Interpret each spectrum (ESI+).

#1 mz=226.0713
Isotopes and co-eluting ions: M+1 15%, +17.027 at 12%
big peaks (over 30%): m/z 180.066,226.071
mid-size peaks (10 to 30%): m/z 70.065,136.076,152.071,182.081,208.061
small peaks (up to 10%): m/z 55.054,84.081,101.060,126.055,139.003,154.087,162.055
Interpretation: Likely formula C10H11NO5 ([M+H]+, ion C10H12NO5+). Estimated probability 0.80. Retention time: 250 s. Energy setting: 30.
Annotated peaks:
- 226.071: precursor
- 208.061: C10H10NO4+ loss of H2O
- 182.081: C9H12NO3+ loss of CO2
- 180.066: C9H10NO3+ loss of CH2O2
- 162.055: C9H8NO2+ loss of CH2O2 + H2O
- 154.087: C8H12NO2+ loss of C2O3
- 152.071: C8H10NO2+ loss of C2H2O3
- 136.076: C8H10NO+ loss of C2H2O4
- 126.055: C6H8NO2+
- 101.060: C5H9O2+
- 70.065: C4H8N+
- 55.054: C4H7+

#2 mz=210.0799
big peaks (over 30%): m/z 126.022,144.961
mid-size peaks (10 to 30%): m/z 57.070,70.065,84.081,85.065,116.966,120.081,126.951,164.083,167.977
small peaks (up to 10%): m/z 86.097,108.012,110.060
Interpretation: Likely formula C7H15NO4S ([M+H]+, ion C7H16NO4S+). Likely class: Fatty Acyls. Estimated probability 0.94. Retention time: 250 s. Energy setting: 30.
Ranked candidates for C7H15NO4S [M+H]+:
- 0.10 CC(C)CC(=O)NCCS(=O)(=O)O (in silico)
- 0.07 Tau-C5:0, CCCCC(=O)NCCS(=O)(=O)O (in silico)
- 0.83 not listed
Annotated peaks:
- 126.022: C2H8NO3S+ loss of C5H8O
- 110.060: C6H8NO+
- 108.012: C2H6NO2S+
- 86.097: C5H12N+
- 85.065: C5H9O+
- 84.081: C5H10N+
- 70.065: C4H8N+
- 57.070: C4H9+

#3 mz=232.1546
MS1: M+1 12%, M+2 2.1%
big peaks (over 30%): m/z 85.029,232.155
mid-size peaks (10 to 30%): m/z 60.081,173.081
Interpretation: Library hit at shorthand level: CAR 4:0 | C11H22NO4 | [M]+. Branching and the place of the chain on the backbone are not determined. Compound class: acylcarnitine. Retention time: 250 s. Energy setting: 30.
Annotated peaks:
- 232.155: precursor
- 173.081: C8H13O4+ loss of C3H9N
- 85.029: C4H5O2+
- 60.081: C3H10N+

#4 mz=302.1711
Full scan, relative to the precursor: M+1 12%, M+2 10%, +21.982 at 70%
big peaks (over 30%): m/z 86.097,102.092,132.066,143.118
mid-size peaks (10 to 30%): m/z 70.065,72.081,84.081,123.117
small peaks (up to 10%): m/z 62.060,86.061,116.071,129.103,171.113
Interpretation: Likely formula C13H23N3O5 ([M+H]+, ion C13H24N3O5+). Likely class: Carboxylic acids and derivatives. Estimated probability 0.94. Retention time: 251 s. Energy setting: 30.
Ranked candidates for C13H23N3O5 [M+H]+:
- 0.26 CC(C)CC(NC(=O)CN)C(=O)N1CC(O)CC1C(=O)O
- 0.06 CCC(C)C(NC(=O)CN)C(=O)N1CC(O)CC1C(=O)O (in silico)
- 0.68 not listed
Annotated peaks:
- 171.113: C8H15N2O2+
- 143.118: C7H15N2O+
- 132.066: C5H10NO3+
- 129.103: C6H13N2O+
- 123.117: C9H15+
- 116.071: C5H10NO2+
- 102.092: C5H12NO+
- 86.097: C5H12N+
- 86.061: C4H8NO+
- 84.081: C5H10N+
- 72.081: C4H10N+
- 70.065: C4H8N+
- 62.060: C2H8NO+

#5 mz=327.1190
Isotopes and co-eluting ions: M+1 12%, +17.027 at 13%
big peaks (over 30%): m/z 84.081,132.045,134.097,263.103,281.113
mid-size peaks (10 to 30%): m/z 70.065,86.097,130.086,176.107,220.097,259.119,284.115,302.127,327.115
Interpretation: Ion formula probably C14H19N2O7+. Estimated probability 0.59. Retention time: 251 s. Energy setting: 30.
Annotated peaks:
- 327.115: precursor
- 281.113: C13H17N2O5+ loss of CH2O2
- 263.103: C13H15N2O4+ loss of CH2O2 + H2O
- 220.097: C12H14NO3+
- 176.107: C11H14NO+
- 134.097: C9H12N+
- 132.045: C8H6NO+
- 130.086: C6H12NO2+
- 86.097: C5H12N+
- 84.081: C5H10N+
- 70.065: C4H8N+

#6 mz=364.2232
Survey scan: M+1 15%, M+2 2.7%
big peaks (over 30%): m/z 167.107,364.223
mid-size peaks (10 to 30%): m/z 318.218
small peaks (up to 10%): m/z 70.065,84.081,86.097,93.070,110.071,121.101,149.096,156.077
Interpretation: Ion formula probably C19H30N3O4+. Estimated probability 0.72. Retention time: 252 s. Energy setting: 30.
Annotated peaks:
- 364.223: precursor
- 318.218: C18H28N3O2+ loss of CH2O2
- 167.107: C10H15O2+
- 156.077: C6H10N3O2+
- 149.096: C10H13O+
- 121.101: C9H13+
- 110.071: C5H8N3+
- 93.070: C7H9+
- 86.097: C5H12N+
- 84.081: C5H10N+
- 70.065: C4H8N+

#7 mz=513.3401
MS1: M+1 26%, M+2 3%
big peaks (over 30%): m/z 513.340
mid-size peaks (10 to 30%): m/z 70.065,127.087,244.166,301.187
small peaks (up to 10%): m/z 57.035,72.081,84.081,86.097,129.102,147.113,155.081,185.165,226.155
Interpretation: Likely formula C24H44N6O6 ([M+H]+, ion C24H45N6O6+). Likely class: Polypeptides. Estimated probability 0.95. Retention time: 252 s. Energy setting: 30.
Annotated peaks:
- 513.340: precursor
- 301.187: C13H25N4O4+
- 244.166: C11H22N3O3+
- 226.155: C11H20N3O2+
- 185.165: C10H21N2O+
- 155.081: C7H11N2O2+
- 147.113: C6H15N2O2+
- 129.102: C6H13N2O+
- 127.087: C6H11N2O+
- 86.097: C5H12N+
- 84.081: C5H10N+
- 72.081: C4H10N+
- 70.065: C4H8N+

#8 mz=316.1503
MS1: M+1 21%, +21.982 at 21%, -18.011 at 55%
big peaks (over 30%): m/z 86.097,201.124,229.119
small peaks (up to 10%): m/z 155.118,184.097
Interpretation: Composition C13H22N3O6+; not identified further. Estimated probability 0.92. Retention time: 253 s. Energy setting: 30.
Annotated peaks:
- 229.119: C10H17N2O4+ loss of C3H5NO2
- 201.124: C9H17N2O3+
- 184.097: C9H14NO3+
- 155.118: C8H15N2O+
- 86.097: C5H12N+

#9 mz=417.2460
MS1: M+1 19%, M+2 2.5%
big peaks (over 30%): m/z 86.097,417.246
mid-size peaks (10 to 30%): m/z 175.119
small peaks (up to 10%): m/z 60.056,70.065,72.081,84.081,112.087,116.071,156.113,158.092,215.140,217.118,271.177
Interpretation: Likely formula C17H32N6O6 ([M+H]+, ion C17H33N6O6+). Likely class: Polypeptides. Estimated probability 0.99. Retention time: 254 s. Energy setting: 30.
Annotated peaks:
- 417.246: precursor
- 271.177: C12H23N4O3+
- 217.118: C9H17N2O4+
- 215.140: C10H19N2O3+
- 175.119: C6H15N4O2+
- 158.092: C6H12N3O2+
- 156.113: C7H14N3O+
- 116.071: C5H10NO2+
- 112.087: C5H10N3+
- 86.097: C5H12N+
- 84.081: C5H10N+
- 72.081: C4H10N+
- 70.065: C4H8N+

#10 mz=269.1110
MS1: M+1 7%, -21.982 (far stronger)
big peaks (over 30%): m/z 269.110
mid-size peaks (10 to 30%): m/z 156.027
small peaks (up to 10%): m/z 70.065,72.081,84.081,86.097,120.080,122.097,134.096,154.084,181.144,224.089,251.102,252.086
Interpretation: Likely formula C10H18N2O5 ([M+Na]+, ion C10H18N2NaO5+). Estimated probability 0.99. Retention time: 254 s. Energy setting: 30.
Annotated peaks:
- 269.110: precursor
- 224.089: C9H15NNaO4+ loss of CH3NO
- 156.027: C4H7NNaO4+
- 154.084: C6H13NNaO2+
- 134.096: C9H12N+
- 122.097: C8H12N+
- 120.080: C8H10N+
- 86.097: C5H12N+
- 84.081: C5H10N+
- 72.081: C4H10N+
- 70.065: C4H8N+

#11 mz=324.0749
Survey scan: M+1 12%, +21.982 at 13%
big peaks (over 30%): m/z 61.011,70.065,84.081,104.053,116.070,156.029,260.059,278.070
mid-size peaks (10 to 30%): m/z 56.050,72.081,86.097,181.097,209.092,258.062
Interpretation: Likely formula C11H17NO8S ([M+H]+, ion C11H18NO8S+). Likely class: Carboxylic acids and derivatives. Estimated probability 0.97. Retention time: 254 s. Energy setting: 30.
Ranked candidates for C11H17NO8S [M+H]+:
- 0.20 CSCCC(NC(=O)CC(O)(CC(=O)O)C(=O)O)C(=O)O
- 0.15 CSCCC(NC(=O)C(O)(CC(=O)O)CC(=O)O)C(=O)O
- 0.03 CSCCC(N)C(=O)OC(=O)CC(O)(CC(=O)O)C(=O)O
- 0.62 not listed
Annotated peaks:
- 278.070: C10H16NO6S+ loss of CH2O2
- 260.059: C10H14NO5S+ loss of CH2O2 + H2O
- 258.062: C10H12NO7+ loss of CH6OS
- 156.029: C6H6NO4+
- 116.070: C5H10NO2+
- 104.053: C4H10NS+
- 86.097: C5H12N+
- 84.081: C5H10N+
- 72.081: C4H10N+
- 70.065: C4H8N+
- 61.011: C2H5S+
- 56.050: C3H6N+

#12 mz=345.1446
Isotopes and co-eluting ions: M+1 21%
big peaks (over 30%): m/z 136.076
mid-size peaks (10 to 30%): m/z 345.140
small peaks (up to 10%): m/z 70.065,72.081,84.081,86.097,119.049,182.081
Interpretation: Level 3: C18H20N2O5 | [M+H]+ | Tyr-Tyr or isomer | NC(Cc1ccc(O)cc1)C(O)=NC(Cc1ccc(O)cc1)C(=O)O. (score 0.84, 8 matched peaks). Retention time: 254 s. Energy setting: 30.
Annotated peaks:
- 182.081: C9H12NO3+
- 136.076: C8H10NO+
- 119.049: C8H7O+

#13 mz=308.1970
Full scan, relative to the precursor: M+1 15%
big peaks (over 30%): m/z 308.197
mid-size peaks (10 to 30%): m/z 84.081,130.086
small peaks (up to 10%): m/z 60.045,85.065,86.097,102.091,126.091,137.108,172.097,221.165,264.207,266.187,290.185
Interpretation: Composition C16H26N3O3+; not identified further. Likely class: Carboxylic acids and derivatives. Estimated probability 1.00. Retention time: 255 s. Energy setting: 30.
Ranked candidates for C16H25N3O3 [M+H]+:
- 0.09 CC(=O)NC(CCCCn1c(C)nc2c1CCCC2)C(=O)O (in silico)
- 0.04 CC(=O)NC(CCCCn1ccnc1C1CCCC1)C(=O)O (in silico)
- 0.87 not listed
Annotated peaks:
- 308.197: precursor
- 266.187: C14H24N3O2+ loss of C2H2O
- 264.207: C15H26N3O+ loss of CO2
- 221.165: C13H21N2O+ loss of C3H5NO2
- 172.097: C8H14NO3+
- 137.108: C8H13N2+
- 130.086: C6H12NO2+
- 126.091: C7H12NO+
- 102.091: C5H12NO+
- 86.097: C5H12N+
- 85.065: C5H9O+
- 84.081: C5H10N+
- 60.045: C2H6NO+

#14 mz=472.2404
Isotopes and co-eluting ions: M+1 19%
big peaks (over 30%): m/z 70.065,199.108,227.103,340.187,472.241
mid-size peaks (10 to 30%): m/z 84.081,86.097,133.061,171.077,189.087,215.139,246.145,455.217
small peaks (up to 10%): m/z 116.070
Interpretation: Likely formula C20H33N5O8 ([M+H]+, ion C20H34N5O8+). Likely class: Polypeptides. Estimated probability 0.98. Retention time: 256 s. Energy setting: 30.
Ranked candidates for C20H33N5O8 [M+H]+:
- 0.08 CCC(C)C(NC(=O)C(CCC(=O)O)NC(=O)C1CCCN1)C(=O)NC(CC(N)=O)C(=O)O (in silico)
- 0.07 CC(C)CC(NC(=O)C(CCC(=O)O)NC(=O)C1CCCN1)C(=O)NC(CC(N)=O)C(=O)O (in silico)
- 0.85 not listed
Annotated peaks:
- 472.241: precursor
- 340.187: C16H26N3O5+
- 246.145: C10H20N3O4+
- 227.103: C10H15N2O4+
- 215.139: C10H19N2O3+
- 199.108: C9H15N2O3+
- 189.087: C7H13N2O4+
- 171.077: C7H11N2O3+
- 133.061: C4H9N2O3+
- 116.070: C5H10NO2+
- 86.097: C5H12N+
- 84.081: C5H10N+
- 70.065: C4H8N+

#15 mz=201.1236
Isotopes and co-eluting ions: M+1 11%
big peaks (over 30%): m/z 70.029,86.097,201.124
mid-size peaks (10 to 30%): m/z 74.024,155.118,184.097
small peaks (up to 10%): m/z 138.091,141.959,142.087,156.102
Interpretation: Composition C9H17N2O3+; not identified further. Likely class: Carboxylic acids and derivatives. May be an in-source fragment. Estimated probability 1.00. Retention time: 256 s. Energy setting: 30.
Annotated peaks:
- 201.124: precursor
- 184.097: C9H14NO3+ loss of NH3
- 156.102: C8H14NO2+ loss of CH3NO
- 155.118: C8H15N2O+ loss of CH2O2
- 142.087: C7H12NO2+ loss of C2H5NO
- 138.091: C8H12NO+ loss of CH5NO2
- 86.097: C5H12N+
- 74.024: C2H4NO2+
- 70.029: C3H4NO+

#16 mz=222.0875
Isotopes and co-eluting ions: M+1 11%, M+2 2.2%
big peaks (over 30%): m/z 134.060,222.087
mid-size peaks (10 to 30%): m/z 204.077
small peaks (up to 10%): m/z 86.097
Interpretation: Composition C10H12N3O3+; not identified further. Estimated probability 0.99. Retention time: 257 s. Energy setting: 30.
Annotated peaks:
- 222.087: precursor
- 204.077: C10H10N3O2+ loss of H2O
- 134.060: C8H8NO+ loss of C2H4N2O2

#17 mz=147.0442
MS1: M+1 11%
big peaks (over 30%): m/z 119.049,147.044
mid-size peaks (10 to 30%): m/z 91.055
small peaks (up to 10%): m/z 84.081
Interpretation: Composition C9H7O2+; not identified further. Estimated probability 0.99. Retention time: 257 s. Energy setting: 30.
Annotated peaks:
- 147.044: precursor
- 119.049: C8H7O+ loss of CO
- 91.055: C7H7+ loss of C2O2

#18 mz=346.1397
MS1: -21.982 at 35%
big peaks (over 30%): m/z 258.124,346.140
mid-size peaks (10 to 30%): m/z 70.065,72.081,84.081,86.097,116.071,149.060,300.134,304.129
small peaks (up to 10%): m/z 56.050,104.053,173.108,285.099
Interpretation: Ion formula probably C17H20N3O5+. Estimated probability 0.81. Retention time: 258 s. Energy setting: 30.
Annotated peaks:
- 346.140: precursor
- 304.129: C15H18N3O4+ loss of C2H2O
- 300.134: C16H18N3O3+ loss of CH2O2
- 285.099: C16H15NO4+•
- 258.124: C14H16N3O2+ loss of C3H4O3
- 173.108: C11H13N2+
- 149.060: C9H9O2+
- 116.071: C5H10NO2+
- 86.097: C5H12N+
- 84.081: C5H10N+
- 72.081: C4H10N+
- 70.065: C4H8N+
- 56.050: C3H6N+

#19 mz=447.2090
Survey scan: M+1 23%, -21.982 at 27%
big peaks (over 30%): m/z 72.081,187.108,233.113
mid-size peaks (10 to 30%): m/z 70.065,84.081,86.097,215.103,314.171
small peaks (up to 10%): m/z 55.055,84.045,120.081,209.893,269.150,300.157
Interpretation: Likely formula C18H30N4O9 ([M+H]+, ion C18H31N4O9+). Likely class: Polypeptides. Estimated probability 0.99. Retention time: 259 s. Energy setting: 30.
Annotated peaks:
- 314.171: C14H24N3O5+
- 269.150: C13H21N2O4+
- 233.113: C9H17N2O5+
- 215.103: C9H15N2O4+
- 187.108: C8H15N2O3+
- 120.081: C8H10N+
- 86.097: C5H12N+
- 84.081: C5H10N+
- 84.045: C4H6NO+
- 72.081: C4H10N+
- 70.065: C4H8N+
- 55.055: C4H7+

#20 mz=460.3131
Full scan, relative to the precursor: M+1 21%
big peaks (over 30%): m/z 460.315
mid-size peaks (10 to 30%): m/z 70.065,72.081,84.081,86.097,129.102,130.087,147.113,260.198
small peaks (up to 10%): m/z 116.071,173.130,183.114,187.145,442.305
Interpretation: Likely formula C21H41N5O6 ([M+H]+, ion C21H42N5O6+). Likely class: Polypeptides. Estimated probability 0.98. Retention time: 259 s. Energy setting: 30.
Annotated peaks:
- 460.315: precursor
- 260.198: C12H26N3O3+
- 187.145: C9H19N2O2+
- 183.114: C9H15N2O2+
- 173.130: C8H17N2O2+
- 147.113: C6H15N2O2+
- 130.087: C6H12NO2+
- 129.102: C6H13N2O+
- 116.071: C5H10NO2+
- 86.097: C5H12N+
- 84.081: C5H10N+
- 72.081: C4H10N+
- 70.065: C4H8N+

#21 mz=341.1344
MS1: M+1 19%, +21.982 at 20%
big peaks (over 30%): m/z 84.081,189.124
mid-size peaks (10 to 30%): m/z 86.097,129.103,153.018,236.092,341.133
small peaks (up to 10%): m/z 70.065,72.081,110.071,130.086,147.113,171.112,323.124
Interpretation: Likely formula C15H20N2O7 ([M+H]+, ion C15H21N2O7+). Likely class: Carboxylic acids and derivatives. Estimated probability 1.00. Retention time: 260 s. Energy setting: 30.
Annotated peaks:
- 341.133: precursor
- 323.124: C15H19N2O6+ loss of H2O
- 236.092: C12H14NO4+
- 189.124: C8H17N2O3+
- 171.112: C8H15N2O2+
- 153.018: C7H5O4+
- 147.113: C6H15N2O2+
- 130.086: C6H12NO2+
- 129.103: C6H13N2O+
- 86.097: C5H12N+
- 84.081: C5H10N+
- 72.081: C4H10N+
- 70.065: C4H8N+

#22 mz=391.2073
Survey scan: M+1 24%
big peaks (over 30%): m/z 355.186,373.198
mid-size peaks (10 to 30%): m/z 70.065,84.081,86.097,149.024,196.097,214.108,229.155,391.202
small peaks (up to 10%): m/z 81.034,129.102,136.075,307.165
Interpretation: Likely formula C17H30N2O8 ([M+H]+, ion C17H31N2O8+). Likely class: Carboxylic acids and derivatives. Estimated probability 0.96. Retention time: 260 s. Energy setting: 30.
Ranked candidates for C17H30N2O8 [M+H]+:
- 0.06 CC(C)CC(NC(=O)C1CCCN1CC(=O)C(O)C(O)C(O)CO)C(=O)O (in silico)
- 0.05 CCC(C)C(NC(=O)C1CCCN1CC(=O)C(O)C(O)C(O)CO)C(=O)O (in silico)
- 0.89 not listed
Annotated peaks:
- 373.198: C17H29N2O7+ loss of H2O
- 355.186: C17H27N2O6+ loss of 2 H2O
- 307.165: C16H23N2O4+ loss of CH8O4
- 229.155: C11H21N2O3+
- 214.108: C10H16NO4+
- 196.097: C10H14NO3+
- 149.024: C8H5O3+
- 136.075: C8H10NO+
- 129.102: C6H13N2O+
- 86.097: C5H12N+
- 84.081: C5H10N+
- 81.034: C5H5O+
- 70.065: C4H8N+

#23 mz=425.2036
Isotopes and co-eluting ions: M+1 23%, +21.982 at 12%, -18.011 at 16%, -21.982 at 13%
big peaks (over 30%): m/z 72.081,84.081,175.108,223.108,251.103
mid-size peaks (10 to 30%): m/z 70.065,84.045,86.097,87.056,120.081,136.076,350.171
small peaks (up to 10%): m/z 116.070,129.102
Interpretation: Likely formula C19H28N4O7 ([M+H]+, ion C19H29N4O7+). Likely class: Polypeptides. Estimated probability 0.97. Retention time: 260 s. Energy setting: 30.
Ranked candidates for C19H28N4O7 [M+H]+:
- 0.20 CC(C)C(NC(=O)C(Cc1ccc(O)cc1)NC(=O)C(N)CO)C(=O)NCC(=O)O (in silico)
- 0.80 not listed
Annotated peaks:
- 350.171: C17H24N3O5+ loss of C2H5NO2
- 251.103: C12H15N2O4+
- 223.108: C11H15N2O3+
- 175.108: C7H15N2O3+
- 136.076: C8H10NO+
- 129.102: C6H13N2O+
- 120.081: C8H10N+
- 116.070: C5H10NO2+
- 87.056: C3H7N2O+
- 86.097: C5H12N+
- 84.081: C5H10N+
- 84.045: C4H6NO+
- 72.081: C4H10N+
- 70.065: C4H8N+

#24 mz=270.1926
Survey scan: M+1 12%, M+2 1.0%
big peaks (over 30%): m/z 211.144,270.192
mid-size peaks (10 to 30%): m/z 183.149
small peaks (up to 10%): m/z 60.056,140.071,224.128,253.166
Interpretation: Likely formula C12H23N5O2 ([M+H]+, ion C12H24N5O2+). Estimated probability 0.96. Retention time: 261 s. Energy setting: 30.
Ranked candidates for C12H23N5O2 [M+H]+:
- 0.44 cyclo(L-Leu-Arg), CC(C)CC1NC(=O)C(CCCNC(=N)N)NC1=O
- 0.07 CCC(C)C1NC(=O)C(CCCNC(=N)N)NC1=O (in silico)
- 0.49 not listed
Annotated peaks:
- 270.192: precursor
- 253.166: C12H21N4O2+ loss of NH3
- 211.144: C11H19N2O2+ loss of CH5N3
- 183.149: C10H19N2O+ loss of C2H5N3O
- 140.071: C7H10NO2+

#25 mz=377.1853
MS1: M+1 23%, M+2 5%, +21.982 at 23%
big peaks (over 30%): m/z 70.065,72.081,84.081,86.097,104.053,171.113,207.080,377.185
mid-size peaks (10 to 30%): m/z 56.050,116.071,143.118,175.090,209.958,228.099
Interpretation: Likely formula C15H28N4O5S ([M+H]+, ion C15H29N4O5S+). Likely class: Polypeptides. Estimated probability 0.94. Retention time: 262 s. Energy setting: 30.
Ranked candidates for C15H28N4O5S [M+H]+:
- 0.10 CSCCC(NC(=O)C(C)NC(=O)C(N)C(C)C)C(=O)NCC(=O)O (in silico)
- 0.90 not listed
Annotated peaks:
- 377.185: precursor
- 228.099: C9H14N3O4+
- 175.090: C7H15N2OS+
- 171.113: C8H15N2O2+
- 143.118: C7H15N2O+
- 116.071: C5H10NO2+
- 104.053: C4H10NS+
- 86.097: C5H12N+
- 84.081: C5H10N+
- 72.081: C4H10N+
- 70.065: C4H8N+
- 56.050: C3H6N+

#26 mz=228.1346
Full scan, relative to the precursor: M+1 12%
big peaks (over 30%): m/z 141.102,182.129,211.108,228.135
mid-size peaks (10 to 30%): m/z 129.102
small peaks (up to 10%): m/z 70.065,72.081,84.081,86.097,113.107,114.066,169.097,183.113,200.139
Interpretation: Ion formula probably C10H18N3O3+. Likely class: Carboxylic acids and derivatives. Estimated probability 0.81. Retention time: 264 s. Energy setting: 30.
Annotated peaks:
- 228.135: precursor
- 211.108: C10H15N2O3+ loss of NH3
- 200.139: C9H18N3O2+ loss of CO
- 183.113: C9H15N2O2+ loss of CH3NO
- 182.129: C9H16N3O+ loss of CH2O2
- 169.097: C8H13N2O2+ loss of C2H5NO
- 141.102: C7H13N2O+ loss of C3H5NO2
- 129.102: C6H13N2O+ loss of C4H5NO2
- 114.066: C4H8N3O+
- 113.107: C6H13N2+
- 86.097: C5H12N+
- 84.081: C5H10N+
- 72.081: C4H10N+
- 70.065: C4H8N+

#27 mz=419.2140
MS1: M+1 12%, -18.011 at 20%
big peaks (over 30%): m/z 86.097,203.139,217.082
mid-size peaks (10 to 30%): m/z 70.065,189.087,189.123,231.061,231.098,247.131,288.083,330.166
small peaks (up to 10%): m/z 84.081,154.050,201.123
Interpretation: Likely formula C17H30N4O8 ([M+H]+, ion C17H31N4O8+). Estimated probability 0.92. Retention time: 264 s. Energy setting: 30.
Annotated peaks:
- 330.166: C14H24N3O6+ loss of C3H7NO2
- 288.083: C10H14N3O7+
- 231.098: C9H15N2O5+
- 231.061: C8H11N2O6+
- 217.082: C8H13N2O5+
- 203.139: C9H19N2O3+
- 201.123: C9H17N2O3+
- 189.123: C8H17N2O3+
- 189.087: C7H13N2O4+
- 154.050: C7H8NO3+
- 86.097: C5H12N+
- 84.081: C5H10N+
- 70.065: C4H8N+

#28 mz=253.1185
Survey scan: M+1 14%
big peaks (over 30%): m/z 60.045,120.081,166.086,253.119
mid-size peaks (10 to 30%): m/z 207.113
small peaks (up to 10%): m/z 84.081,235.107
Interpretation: Ser-phe, C12H16N2O4, [M+H]+, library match (level 2). SMILES NC(CO)C(=O)NC(Cc1ccccc1)C(=O)O. Compound class: Organic acids and derivatives / Carboxylic acids and derivatives. Retention time: 264 s. Energy setting: 30.
Annotated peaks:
- 253.119: precursor
- 235.107: C12H15N2O3+ loss of H2O
- 207.113: C11H15N2O2+ loss of CH2O2
- 166.086: C9H12NO2+ from *NC(Cc1ccccc1)C(=O)O
- 120.081: C8H10N+ phenylalanine immonium
- 84.081: C5H10N+
- 60.045: C2H6NO+

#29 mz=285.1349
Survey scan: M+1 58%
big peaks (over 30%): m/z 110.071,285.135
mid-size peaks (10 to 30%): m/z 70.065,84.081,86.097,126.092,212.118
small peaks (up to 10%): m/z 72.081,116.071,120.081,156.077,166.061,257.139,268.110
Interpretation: Not annotated. Retention time: 265 s. Energy setting: 30.

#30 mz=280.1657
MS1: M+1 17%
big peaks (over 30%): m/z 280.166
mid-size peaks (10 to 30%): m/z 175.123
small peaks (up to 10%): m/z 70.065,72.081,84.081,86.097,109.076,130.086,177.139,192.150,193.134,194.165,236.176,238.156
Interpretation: Likely formula C14H21N3O3 ([M+H]+, ion C14H22N3O3+). Estimated probability 0.84. Retention time: 266 s. Energy setting: 30.
Annotated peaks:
- 280.166: precursor
- 238.156: C12H20N3O2+ loss of C2H2O
- 236.176: C13H22N3O+ loss of CO2
- 194.165: C11H20N3+ loss of C3H2O3
- 193.134: C11H17N2O+ loss of C3H5NO2
- 192.150: C11H18N3+ loss of C3H4O3
- 177.139: C11H17N2+
- 175.123: C11H15N2+
- 130.086: C6H12NO2+
- 109.076: C6H9N2+
- 86.097: C5H12N+
- 84.081: C5H10N+
- 72.081: C4H10N+
- 70.065: C4H8N+

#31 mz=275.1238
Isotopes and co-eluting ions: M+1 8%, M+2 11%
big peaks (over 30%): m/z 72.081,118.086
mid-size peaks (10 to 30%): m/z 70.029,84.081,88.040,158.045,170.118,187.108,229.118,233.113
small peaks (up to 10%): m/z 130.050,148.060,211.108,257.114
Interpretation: Likely formula C11H18N2O6 ([M+H]+, ion C11H19N2O6+). Likely class: Carboxylic acids and derivatives. Estimated probability 0.96. Retention time: 266 s. Energy setting: 30.
Annotated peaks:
- 257.114: C11H17N2O5+ loss of H2O
- 233.113: C9H17N2O5+ loss of C2H2O
- 229.118: C10H17N2O4+ loss of CH2O2
- 211.108: C10H15N2O3+ loss of CH2O2 + H2O
- 187.108: C8H15N2O3+ loss of C3H4O3
- 170.118: C9H16NO2+
- 158.045: C6H8NO4+
- 148.060: C5H10NO4+
- 130.050: C5H8NO3+
- 118.086: C5H12NO2+
- 88.040: C3H6NO2+
- 84.081: C5H10N+
- 72.081: C4H10N+
- 70.029: C3H4NO+

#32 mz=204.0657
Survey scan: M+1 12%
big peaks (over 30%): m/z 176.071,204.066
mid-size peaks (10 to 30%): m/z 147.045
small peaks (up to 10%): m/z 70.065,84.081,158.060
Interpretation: Likely formula C11H9NO3 ([M+H]+, ion C11H10NO3+). Likely class: Quinolines and derivatives. Estimated probability 0.95. Retention time: 266 s. Energy setting: 30.
Annotated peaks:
- 204.066: precursor
- 176.071: C10H10NO2+ loss of CO
- 158.060: C10H8NO+ loss of CH2O2
- 147.045: C9H7O2+ loss of C2H3NO

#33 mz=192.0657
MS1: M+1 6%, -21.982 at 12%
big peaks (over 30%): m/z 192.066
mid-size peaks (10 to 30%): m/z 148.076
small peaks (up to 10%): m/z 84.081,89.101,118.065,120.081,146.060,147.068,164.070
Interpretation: Composition C10H10NO3+; not identified further. Estimated probability 1.00. Retention time: 266 s. Energy setting: 30.
Annotated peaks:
- 192.066: precursor
- 164.070: C9H10NO2+ loss of CO
- 148.076: C9H10NO+ loss of CO2
- 147.068: C9H9NO+•
- 146.060: C9H8NO+ loss of CH2O2
- 120.081: C8H10N+ loss of C2O3
- 118.065: C8H8N+ loss of C2H2O3

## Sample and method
Instrument: Thermo Q Exactive Orbitrap
Run type: pooled QC
Run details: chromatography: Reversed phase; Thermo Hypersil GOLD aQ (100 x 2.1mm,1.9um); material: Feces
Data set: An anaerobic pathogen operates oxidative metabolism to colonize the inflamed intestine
